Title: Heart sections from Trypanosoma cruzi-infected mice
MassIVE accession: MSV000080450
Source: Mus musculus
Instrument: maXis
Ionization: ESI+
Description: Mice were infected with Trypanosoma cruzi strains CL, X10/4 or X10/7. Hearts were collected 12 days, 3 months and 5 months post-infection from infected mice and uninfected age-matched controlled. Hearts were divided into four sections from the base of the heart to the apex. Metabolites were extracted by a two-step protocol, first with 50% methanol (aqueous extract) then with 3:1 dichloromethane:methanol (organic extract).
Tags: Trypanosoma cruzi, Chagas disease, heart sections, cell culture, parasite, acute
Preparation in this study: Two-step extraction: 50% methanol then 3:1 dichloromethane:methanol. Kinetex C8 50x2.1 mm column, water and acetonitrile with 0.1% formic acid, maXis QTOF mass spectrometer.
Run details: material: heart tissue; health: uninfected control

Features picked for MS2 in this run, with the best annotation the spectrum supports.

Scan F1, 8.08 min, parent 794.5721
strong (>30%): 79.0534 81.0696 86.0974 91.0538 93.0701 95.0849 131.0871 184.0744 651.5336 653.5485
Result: Ion formula C45H81NO8P+; adduct and structure open. Likely class: Glycerophospholipids.
Annotated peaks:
- 131.0871 C10H11+
- 95.0849 C7H11+
- 93.0701 C7H9+
- 91.0538 C7H7+
- 86.0974 C5H12N+
- 81.0696 C6H9+
- 79.0534 C6H7+

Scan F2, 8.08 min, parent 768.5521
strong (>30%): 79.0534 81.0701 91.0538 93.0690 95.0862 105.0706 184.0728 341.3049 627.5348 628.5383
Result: Ion formula C43H79NO8P+; adduct and structure open. Likely class: Glycerophospholipids.
Annotated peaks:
- 627.5348 C41H71O4+
- 341.3049 C21H41O3+
- 105.0706 C8H9+
- 95.0862 C7H11+
- 93.0690 C7H9+
- 91.0538 C7H7+
- 81.0701 C6H9+
- 79.0534 C6H7+

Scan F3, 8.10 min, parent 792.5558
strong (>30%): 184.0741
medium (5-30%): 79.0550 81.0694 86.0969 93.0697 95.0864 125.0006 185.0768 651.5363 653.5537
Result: The ion is best explained as C45H79NO8P+.
Annotated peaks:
- 653.5537 C43H73O4+
- 651.5363 C43H71O4+
- 95.0864 C7H11+
- 93.0697 C7H9+
- 86.0969 C5H12N+
- 81.0694 C6H9+
- 79.0550 C6H7+

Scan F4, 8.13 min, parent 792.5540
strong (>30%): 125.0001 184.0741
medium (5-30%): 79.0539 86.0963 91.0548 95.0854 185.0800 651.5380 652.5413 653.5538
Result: Precursor ion composition C45H79NO8P+; no structure assigned.
Annotated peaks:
- 653.5538 C43H73O4+
- 652.5413 C39H75NO4P+
- 651.5380 C43H71O4+
- 95.0854 C7H11+
- 91.0548 C7H7+
- 86.0963 C5H12N+
- 79.0539 C6H7+

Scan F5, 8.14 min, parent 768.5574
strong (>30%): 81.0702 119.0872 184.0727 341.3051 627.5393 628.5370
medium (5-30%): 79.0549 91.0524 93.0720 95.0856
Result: Ion formula C43H79NO8P+; adduct and structure open.
Annotated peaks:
- 627.5393 C41H71O4+
- 341.3051 C21H41O3+
- 119.0872 C9H11+
- 95.0856 C7H11+
- 91.0524 C7H7+
- 81.0702 C6H9+
- 79.0549 C6H7+

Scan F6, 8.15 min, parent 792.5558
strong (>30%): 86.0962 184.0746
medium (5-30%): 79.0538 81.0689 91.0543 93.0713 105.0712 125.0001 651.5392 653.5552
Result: Precursor ion composition C45H79NO8P+; no structure assigned.
Annotated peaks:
- 653.5552 C43H73O4+
- 651.5392 C43H71O4+
- 105.0712 C8H9+
- 93.0713 C7H9+
- 91.0543 C7H7+
- 86.0962 C5H12N+
- 81.0689 C6H9+
- 79.0538 C6H7+

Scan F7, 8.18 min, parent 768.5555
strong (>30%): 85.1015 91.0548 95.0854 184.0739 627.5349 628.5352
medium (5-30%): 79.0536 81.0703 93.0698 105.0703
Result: Ion formula C43H79NO8P+; adduct and structure open. Likely class: Glycerophospholipids.
Annotated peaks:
- 627.5349 C41H71O4+
- 105.0703 C8H9+
- 95.0854 C7H11+
- 93.0698 C7H9+
- 91.0548 C7H7+
- 85.1015 C6H13+
- 81.0703 C6H9+
- 79.0536 C6H7+

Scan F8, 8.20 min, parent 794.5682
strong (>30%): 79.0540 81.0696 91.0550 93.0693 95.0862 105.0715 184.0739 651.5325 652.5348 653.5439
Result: Ion formula C45H81NO8P+; adduct and structure open. Likely class: Glycerophospholipids.
Annotated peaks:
- 105.0715 C8H9+
- 95.0862 C7H11+
- 93.0693 C7H9+
- 91.0550 C7H7+
- 81.0696 C6H9+
- 79.0540 C6H7+
